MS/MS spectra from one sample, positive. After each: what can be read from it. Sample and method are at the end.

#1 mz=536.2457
329.134   13% / 319.150   9% = C13H23N2O7+ /
301.139   30% / 186.076   24% = C8H12NO4+ /
176.092   100% = C7H14NO4+ / 168.066   23% = C8H10NO3+ /
158.081   8% = C7H12NO3+ / 144.066   47% = C6H10NO3+ /
138.055   96% = C7H8NO2+ / 126.092   7% = C7H12NO+ /
126.055   25% = C6H8NO2+ / 116.071   33% = C5H10NO2+ /
98.061   7% = C5H8NO+ / 84.045   14% = C4H6NO+
-> Ion C22H38N3O12+, likely [M+H]+ of C22H37N3O12; structure open. Class: Saccharolipids. (p = 0.94). It comes off at 230 s.
Structure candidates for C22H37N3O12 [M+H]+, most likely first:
0.15 COC(=O)CCC(NC(=O)C(C)NC(=O)C(C)OC1C(O)C(CO)OC(OC)C1NC(C)=O)C(=O)OC (in silico)
0.85 none of these

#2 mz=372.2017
354.191   79% = C18H28NO6+ (H2O lost) / 337.128   17% /
322.165   11% = C17H24NO5+ (CH6O2 lost) / 294.170   17% /
291.123   10% = C16H19O5+ (C2H11NO2 lost) / 262.144   10% = C15H20NO3+ /
235.133   15% = C14H19O3+ / 207.138   14% = C13H19O2+ /
203.107   53% = C13H15O2+ / 202.123   21% = C13H16NO+ /
175.112   40% = C12H15O+ / 155.107   12% = C9H15O2+ /
95.086   38% = C7H11+ / 88.040   100% = C3H6NO2+
-> Ion formula C18H30NO7+; adduct and structure open. (p = 0.97). It comes off at 259 s.

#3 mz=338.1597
338.160   66% = C17H24NO6+ (precursor) / 321.137   11% /
320.151   20% / 320.114   18% /
306.135   16% = C16H20NO5+ (CH4O lost) / 306.098   10% /
303.124   10% = C17H19O5+ (H2O + NH3 lost) / 292.120   9% /
278.141   9% / 274.109   9% /
260.129   11% = C15H18NO3+ (C2H6O3 lost) / 201.091   17% = C13H13O2+ /
173.096   28% = C12H13O+ / 88.040   100% = C3H6NO2+
-> Ion formula C17H24NO6+; adduct and structure open. (p = 0.99). It comes off at 265 s.

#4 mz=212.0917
212.092   52% = C10H14NO4+ (precursor) / 195.102   23% /
194.117   5% / 184.097   100% = C9H14NO3+ (CO lost) /
180.102   5% / 177.091   5% /
162.055   5% = C9H8NO2+ (CH6O2 lost) / 156.102   27% = C8H14NO2+ (C2O2 lost) /
152.107   10% / 152.070   13% = C8H10NO2+ (C2H4O2 lost) /
149.096   5% / 135.081   6% = C9H11O+ (CH3NO3 lost) /
124.076   45% = C7H10NO+ (C3H4O3 lost) / 81.071   10% = C6H9+
-> Ion formula C10H14NO4+; adduct and structure open. (p = 0.99). It comes off at 286 s.

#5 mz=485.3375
485.337   100% = C29H45N2O4+ (precursor) / 450.142   5% /
318.243   42% = C20H32NO2+ / 300.233   7% = C20H30NO+ /
255.135   6% = C12H19N2O4+ / 178.122   7% = C11H16NO+ /
145.101   5% / 135.080   5% = C9H11O+ /
133.102   6% = C10H13+ / 119.086   7% = C9H11+ /
109.065   6% = C7H9O+ / 105.070   6% = C8H9+ /
94.066   5% = C6H8N+ / 93.070   7% = C7H9+
-> Best ion formula, uncertain: C29H45N2O4+. (p = 0.90). It comes off at 287 s.

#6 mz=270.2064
270.207   100% = C15H28NO3+ (precursor) / 253.106   3% /
252.196   9% = C15H26NO2+ (H2O lost) / 252.124   3% /
241.180   4% = C14H25O3+ (CH3N lost) / 238.107   13% /
223.169   6% = C14H23O2+ (CH5NO lost) / 210.113   7% /
178.085   4% / 138.128   13% = C9H16N+ /
137.096   3% = C9H13O+ / 114.092   4% = C6H12NO+ /
100.076   16% = C5H10NO+ / 96.081   3% = C6H10N+
-> Ion formula C15H28NO3+; adduct and structure open. (p = 0.91). It comes off at 297 s.

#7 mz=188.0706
188.071   62% = C11H10NO2+ (precursor) / 174.055   41% = C10H8NO2+ (CH2 lost) /
160.076   2% / 146.060   100% = C9H8NO+ (C2H2O lost) /
128.050   5% = C9H6N+ (C2H4O2 lost)
-> Ion formula C11H10NO2+; adduct and structure open. (p = 1.00). It comes off at 391 s.

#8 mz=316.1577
281.138   4% / 229.183   5% /
221.117   3% / 181.122   8% = C11H17O2+ /
149.096   14% = C10H13O+ / 131.086   4% = C10H11+ /
121.101   100% = C9H13+ / 113.060   4% /
107.086   8% = C8H11+ / 102.055   3% /
93.070   43% = C7H9+ / 93.034   5% = C6H5O+ /
81.071   10% = C6H9+ / 79.055   30% = C6H7+
-> Ion formula C15H26NO4S+; adduct and structure open. (p = 1.00). It comes off at 398 s.

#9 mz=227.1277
227.127   18% = C12H19O4+ (precursor) / 195.102   62% = C11H15O3+ (CH4O lost) /
177.091   63% = C11H13O2+ (CH6O2 lost) / 167.107   50% = C10H15O2+ (C2H4O2 lost) /
163.075   27% / 149.096   100% = C10H13O+ (C2H6O3 lost) /
135.081   58% = C9H11O+ (C3H8O3 lost) / 131.086   29% = C10H11+ (C2H8O4 lost) /
121.101   22% = C9H13+ / 111.081   13% = C7H11O+ /
109.065   13% = C7H9O+ / 107.086   37% = C8H11+ /
93.070   21% = C7H9+ / 85.029   29% = C4H5O2+
-> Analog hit: Methyl jasmonate | CCC=CCC1C(=O)CCC1CC(=O)OC | [M+H]+ | delta +1.9793 | +O -CH2. So [M+H]+ of C12H18O4. Treat the relationship as a lead only. It comes off at 405 s.

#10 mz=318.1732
318.173   4% = C15H28NO4S+ (precursor) / 301.147   12% = C15H25O4S+ (NH3 lost) /
183.138   51% = C11H19O2+ / 181.105   8% = C11H17S+ /
151.112   19% = C10H15O+ / 133.101   8% = C10H13+ /
123.117   100% = C9H15+ / 119.016   24% = C4H7O2S+ /
109.102   14% = C8H13+ / 102.055   4% = C4H8NO2+ /
95.050   6% = C6H7O+ / 86.990   8% = C3H3OS+ /
81.071   73% = C6H9+ / 79.055   4% = C6H7+
-> Ion formula C15H28NO4S+; adduct and structure open. (p = 0.96). It comes off at 429 s.

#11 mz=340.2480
340.249   17% = C19H34NO4+ (precursor) / 323.148   8% /
291.123   10% / 263.128   7% /
245.117   9% / 204.123   86% = C9H18NO4+ /
140.071   14% = C7H10NO2+ / 137.133   7% = C10H17+ /
130.086   22% = C6H12NO2+ / 101.060   45% = C5H9O2+ /
98.061   9% = C5H8NO+ / 95.086   39% = C7H11+ /
81.071   100% = C6H9+ / 79.055   8% = C6H7+
-> Ion C19H34NO4+, likely [M+H]+ of C19H33NO4; structure open. (p = 0.95). It comes off at 459 s.

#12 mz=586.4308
586.431   100% = C32H60NO8+ (precursor) / 568.421   94% = C32H58NO7+ (H2O lost) /
550.411   30% = C32H56NO6+ (2 H2O lost) / 532.399   10% /
298.238   15% = C17H32NO3+ / 247.226   8% /
246.222   10% = C17H28N+ / 170.117   12% = C9H16NO2+ /
123.081   8% = C8H11O+ / 109.065   9% = C7H9O+ /
107.086   8% = C8H11+ / 95.086   16% = C7H11+ /
95.050   9% = C6H7O+ / 93.070   12% = C7H9+
-> Best ion formula, uncertain: C32H60NO8+. (p = 0.82). It comes off at 459 s.

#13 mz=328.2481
328.249   100% = C18H34NO4+ (precursor) / 311.221   13% /
311.149   11% / 279.123   15% /
233.117   12% / 219.102   9% /
176.128   43% = C8H18NO3+ / 158.118   97% = C8H16NO2+ /
141.091   27% = C8H13O2+ / 140.107   46% = C8H14NO+ /
123.081   23% = C8H11O+ / 98.097   15% = C6H12N+ /
95.086   23% = C7H11+ / 81.070   11% = C6H9+
-> Ion formula C18H34NO4+; adduct and structure open. (p = 1.00). It comes off at 473 s.

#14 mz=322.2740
322.274   100% = C20H36NO2+ (precursor) / 305.174   8% /
254.211   69% = C15H28NO2+ (C5H8 lost) / 252.196   33% = C15H26NO2+ (C5H10 lost) /
198.149   14% = C11H20NO2+ / 186.149   33% = C10H20NO2+ /
184.133   46% = C10H18NO2+ / 135.044   6% = C8H7O2+ /
130.086   34% = C6H12NO2+ / 118.087   47% = C5H12NO2+ /
116.071   10% = C5H10NO2+ / 101.060   65% = C5H9O2+ /
98.060   14% = C5H8NO+ / 84.081   12% = C5H10N+
-> Ion C20H36NO2+, likely [M+H]+ of C20H35NO2; structure open. (p = 0.89). It comes off at 479 s.

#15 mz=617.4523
617.453   100% = C36H61N2O6+ (precursor) / 599.443   14% = C36H59N2O5+ (H2O lost) /
581.436   1% / 540.404   6% /
264.232   22% = C17H30NO+ / 246.222   19% = C17H28N+ /
140.107   2% = C8H14NO+ / 135.081   1% = C9H11O+ /
133.101   2% = C10H13+ / 119.086   2% = C9H11+ /
109.065   1% = C7H9O+ / 107.086   2% = C8H11+ /
96.081   2% = C6H10N+ / 93.070   2% = C7H9+
-> Ion C36H61N2O6+, likely [M+H]+ of C36H60N2O6; structure open. (p = 0.85). It comes off at 505 s.

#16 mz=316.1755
299.149   30% / 285.133   37% = C14H21O6+ (CH5N lost) /
267.123   100% = C14H19O5+ (CH7NO lost) / 249.112   50% = C14H17O4+ (CH9NO2 lost) /
235.097   48% = C13H15O4+ (C2H11NO2 lost) / 225.112   49% = C12H17O4+ (C3H9NO2 lost) /
223.133   27% = C13H19O3+ (C2H7NO3 lost) / 221.117   64% = C13H17O3+ (C2H9NO3 lost) /
207.102   24% = C12H15O3+ / 205.122   90% = C13H17O2+ /
189.091   47% = C12H13O2+ / 165.091   68% = C10H13O2+ /
149.096   23% = C10H13O+ / 145.101   23%
-> Ion C15H26NO6+, likely [M+NH4]+ of C15H22O6; structure open. (p = 0.99). It comes off at 512 s.

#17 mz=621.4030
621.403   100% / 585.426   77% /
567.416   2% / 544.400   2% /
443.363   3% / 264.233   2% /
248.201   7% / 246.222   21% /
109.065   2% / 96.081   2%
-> No confident match or formula. It comes off at 515 s.

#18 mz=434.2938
402.267   100% = C21H40NO4S+ (CH4O lost) / 299.258   17% = C18H35O3+ /
235.206   18% = C16H27O+ / 217.195   23% = C16H25+ /
144.066   20% = C6H10NO3+ / 136.043   14% = C4H10NO2S+ /
134.027   48% = C4H8NO2S+ / 133.101   12% = C10H13+ /
121.101   12% = C9H13+ / 109.102   15% = C8H13+ /
102.055   12% = C4H8NO2+ / 97.102   12% = C7H13+ /
95.086   21% = C7H11+ / 81.071   17% = C6H9+
-> Ion C22H44NO5S+, likely [M+H]+ of C22H43NO5S; structure open. (p = 0.94). It comes off at 581 s.

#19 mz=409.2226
317.173   33% / 299.164   97% = C19H23O3+ /
281.154   42% = C19H21O2+ / 257.154   34% = C17H21O2+ /
239.143   41% / 219.138   54% = C14H19O2+ /
187.112   100% = C13H15O+ / 145.101   71% /
133.101   37% = C10H13+ / 119.086   36% = C9H11+ /
107.086   39% = C8H11+ / 105.070   38% = C8H9+ /
95.086   41% = C7H11+ / 83.050   47% = C5H7O+
-> Ion C22H33O7+, likely [M+H]+ of C22H32O7; structure open. (p = 0.93). It comes off at 599 s.

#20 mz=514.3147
409.272   20% = C20H42O6P+ / 314.277   18% /
173.021   16% = C3H10O6P+ / 155.010   100% = C3H8O5P+ /
139.015   35% = C3H8O4P+ / 109.102   12% = C8H13+ /
107.086   12% = C8H11+ / 98.985   52% = H4O4P+ /
97.102   17% = C7H13+ / 95.086   16% = C7H11+ /
93.070   13% = C7H9+ / 88.040   13% = C3H6NO2+ /
83.086   15% = C6H11+ / 81.071   11% = C6H9+
-> Ion C23H49NO9P+, likely [M+H]+ of C23H48NO9P; structure open. Class: Glycerophospholipids. (p = 0.97). It comes off at 608 s.

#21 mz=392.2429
343.191   32% = C21H27O4+ (CH7NO lost) / 315.196   58% = C20H27O3+ (C2H7NO2 lost) /
301.180   100% = C19H25O3+ (C3H9NO2 lost) / 283.169   61% /
269.154   25% / 252.050   37% /
251.046   27% / 157.101   56% = C12H13+ /
143.070   44% = C7H11O3+ / 133.101   49% = C10H13+ /
119.086   24% = C9H11+ / 115.076   27% = C6H11O2+ /
107.086   24% = C8H11+ / 81.071   23% = C6H9+
-> Ion formula C22H34NO5+; adduct and structure open. (p = 0.96). It comes off at 631 s.
Structure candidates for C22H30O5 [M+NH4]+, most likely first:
0.19 C=C1CC23CC1C(=O)CC2C1(C)CCCC(C)(C(=O)OC)C1C3C(=O)OC
0.81 none of these

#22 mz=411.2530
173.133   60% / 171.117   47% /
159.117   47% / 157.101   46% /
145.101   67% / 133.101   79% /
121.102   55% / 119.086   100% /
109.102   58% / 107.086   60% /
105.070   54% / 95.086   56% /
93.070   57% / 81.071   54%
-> No confident match or formula. It comes off at 632 s.

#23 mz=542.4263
177.112   16% = C8H17O4+ / 145.101   11% /
133.101   11% = C10H13+ / 133.086   61% = C6H13O3+ /
121.101   12% = C9H13+ / 119.085   11% = C9H11+ /
109.065   11% = C7H9O+ / 107.086   12% = C8H11+ /
105.070   11% = C8H9+ / 95.086   11% = C7H11+ /
93.070   10% = C7H9+ / 89.060   100% = C4H9O2+ /
85.102   19% = C6H13+ / 81.071   11% = C6H9+
-> Ion C27H60NO9+, likely [M+NH4]+ of C27H56O9; structure open. Class: Organooxygen compounds. (p = 0.92). It comes off at 636 s.
Structure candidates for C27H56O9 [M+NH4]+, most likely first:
0.52 CCCCCCCCCCCOCCOCCOCCOCCOCCOCCOCCOCCO
0.48 none of these

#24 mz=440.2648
201.127   37% = C14H17O+ / 173.133   100% = C13H17+ /
159.065   58% = C7H11O4+ / 145.101   35% /
133.101   52% = C10H13+ / 131.086   88% = C10H11+ /
117.070   68% = C9H9+ / 113.060   26% = C6H9O2+ /
107.086   78% = C8H11+ / 105.070   39% = C8H9+ /
93.070   26% = C7H9+ / 93.034   29% = C6H5O+ /
91.055   34% = C7H7+ / 79.055   40% = C6H7+
-> Ion C23H38NO7+, likely [M+NH4]+ of C23H34O7; structure open. (p = 0.99). It comes off at 637 s.

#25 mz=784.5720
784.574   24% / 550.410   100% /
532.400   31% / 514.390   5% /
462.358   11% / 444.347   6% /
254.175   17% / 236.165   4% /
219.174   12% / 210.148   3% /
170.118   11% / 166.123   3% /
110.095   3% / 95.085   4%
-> No confident match or formula. It comes off at 638 s.

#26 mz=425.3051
425.306   100% = C28H41O3+ (precursor) / 407.296   4% = C28H39O2+ (H2O lost) /
365.284   12% = C26H37O+ (C2H4O2 lost) / 313.181   5% = C20H25O3+ /
219.175   5% = C15H23O+ / 159.117   6% = C12H15+ /
133.101   5% = C10H13+ / 121.102   5% = C9H13+ /
119.086   5% = C9H11+ / 109.102   5% = C8H13+ /
107.086   6% = C8H11+ / 95.086   6% = C7H11+ /
93.071   5% = C7H9+ / 81.070   7% = C6H9+
-> Ion formula C28H41O3+; adduct and structure open. (p = 0.96). It comes off at 658 s.

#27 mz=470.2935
173.132   59% = C13H17+ / 159.117   72% = C12H15+ /
145.101   76% / 133.101   61% = C10H13+ /
131.086   100% = C10H11+ / 121.101   52% = C9H13+ /
119.086   69% = C9H11+ / 117.070   93% = C9H9+ /
105.070   57% = C8H9+ / 95.086   77% = C7H11+ /
93.070   64% = C7H9+ / 91.055   69% = C7H7+ /
81.071   80% = C6H9+ / 79.055   56% = C6H7+
-> Best ion formula, uncertain: C25H44NO5S+. (p = 0.80). It comes off at 659 s.

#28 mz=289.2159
289.216   100% = C19H29O2+ (precursor) / 257.190   49% /
239.179   29% = C18H23+ (CH6O2 lost) / 229.195   26% = C17H25+ (C2H4O2 lost) /
215.180   98% = C16H23+ (C3H6O2 lost) / 173.132   32% = C13H17+ /
159.117   28% = C12H15+ / 147.117   26% = C11H15+ /
145.101   27% / 133.102   30% = C10H13+ /
131.086   29% = C10H11+ / 119.086   34% = C9H11+ /
93.070   27% = C7H9+ / 81.071   29% = C6H9+
-> Ion formula C19H29O2+; adduct and structure open. (p = 1.00). It comes off at 664 s.

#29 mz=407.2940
407.296   100% = C28H39O2+ (precursor) / 389.285   22% = C28H37O+ (H2O lost) /
326.223   17% / 281.154   20% = C19H21O2+ /
265.159   28% = C19H21O+ / 263.142   14% /
237.128   36% = C17H17O+ / 199.112   41% = C14H15O+ /
173.096   12% = C12H13O+ / 109.101   18% = C8H13+ /
107.086   18% = C8H11+ / 95.086   12% = C7H11+ /
83.086   14% = C6H11+ / 81.071   13% = C6H9+
-> Ion formula C28H39O2+; adduct and structure open. (p = 0.97). It comes off at 668 s.

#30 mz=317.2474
317.247   100% = C21H33O2+ (precursor) / 285.221   28% = C20H29O+ (CH4O lost) /
267.211   20% = C20H27+ (CH6O2 lost) / 175.148   19% = C13H19+ /
161.133   26% = C12H17+ / 147.117   22% = C11H15+ /
135.117   21% = C10H15+ / 133.101   25% = C10H13+ /
121.101   22% = C9H13+ / 119.086   23% = C9H11+ /
95.086   22% = C7H11+ / 93.070   20% = C7H9+ /
91.055   18% = C7H7+ / 81.071   26% = C6H9+
-> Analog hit: FA 20:5 ethyl ester | [M+H]+ | delta -14.0157 | -CH2. Likely C21H32O2, observed as [M+H]+. Reads as one CH2 fewer (demethylated form or lower homolog). It comes off at 675 s.

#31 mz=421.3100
421.314   100% = C29H41O2+ (precursor) / 403.299   26% = C29H39O+ (H2O lost) /
281.154   17% = C19H21O2+ / 265.159   18% = C19H21O+ /
263.143   12% / 237.127   22% = C17H17O+ /
213.129   11% = C15H17O+ / 199.112   35% = C14H15O+ /
173.096   18% = C12H13O+ / 121.102   11% = C9H13+ /
109.101   15% = C8H13+ / 95.086   13% = C7H11+ /
83.086   43% = C6H11+ / 81.071   12% = C6H9+
-> Ion formula C29H41O2+; adduct and structure open. (p = 0.94). It comes off at 678 s.

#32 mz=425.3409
425.345   100% = C29H45O2+ (precursor) / 407.334   10% /
393.283   10% / 285.186   11% = C19H25O2+ /
173.096   16% = C12H13O+ / 145.101   18% /
123.117   11% = C9H15+ / 119.086   10% = C9H11+ /
109.102   19% = C8H13+ / 107.086   18% = C8H11+ /
95.086   19% = C7H11+ / 93.070   13% = C7H9+ /
83.086   11% = C6H11+ / 81.070   28% = C6H9+
-> Ion formula C29H45O2+; adduct and structure open. (p = 0.99). It comes off at 694 s.
Structure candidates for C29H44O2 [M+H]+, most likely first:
0.06 C=C(C)C(C=CC(C)C1CCC2C3CC(=O)C4CC(=O)CCC4(C)C3CCC12C)CC
0.04 C=C(C)C(C=CC(C)C1CCC2C3C(=O)C=C4CC(O)CCC4(C)C3CCC12C)CC
0.90 none of these

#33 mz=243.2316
243.232   100% = C15H31O2+ (precursor) / 220.119   22% /
202.109   24% / 179.093   9% /
161.082   22% / 131.107   5% = C7H15O2+ /
117.091   20% = C6H13O2+ / 103.076   34% = C5H11O2+ /
97.102   6% = C7H13+ / 95.086   6% = C7H11+ /
89.060   5% / 85.102   7% = C6H13+ /
83.086   10% = C6H11+ / 81.071   5% = C6H9+
-> Ion C15H31O2+, likely [M+H]+ of C15H30O2; structure open. (p = 0.98). It comes off at 695 s.
Structure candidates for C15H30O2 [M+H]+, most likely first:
0.13 Methyl tetradecanoate, CCCCCCCCCCCCCC(=O)OC
0.87 none of these

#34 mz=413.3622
395.353   59% = C25H47O3+ (H2O lost) / 345.315   50% /
327.305   59% = C24H39+ (CH10O4 lost) / 209.073   41% /
135.117   40% = C10H15+ / 133.101   42% = C10H13+ /
123.117   31% = C9H15+ / 121.101   49% = C9H13+ /
109.101   67% = C8H13+ / 97.102   50% = C7H13+ /
95.086   100% = C7H11+ / 93.070   34% = C7H9+ /
83.086   47% = C6H11+ / 81.070   73% = C6H9+
-> Ion C25H49O4+, likely [M+H]+ of C25H48O4; structure open. (p = 0.94). It comes off at 704 s.

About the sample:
Source given for the study: environmental samples
Acquired on: Q Exactive
Study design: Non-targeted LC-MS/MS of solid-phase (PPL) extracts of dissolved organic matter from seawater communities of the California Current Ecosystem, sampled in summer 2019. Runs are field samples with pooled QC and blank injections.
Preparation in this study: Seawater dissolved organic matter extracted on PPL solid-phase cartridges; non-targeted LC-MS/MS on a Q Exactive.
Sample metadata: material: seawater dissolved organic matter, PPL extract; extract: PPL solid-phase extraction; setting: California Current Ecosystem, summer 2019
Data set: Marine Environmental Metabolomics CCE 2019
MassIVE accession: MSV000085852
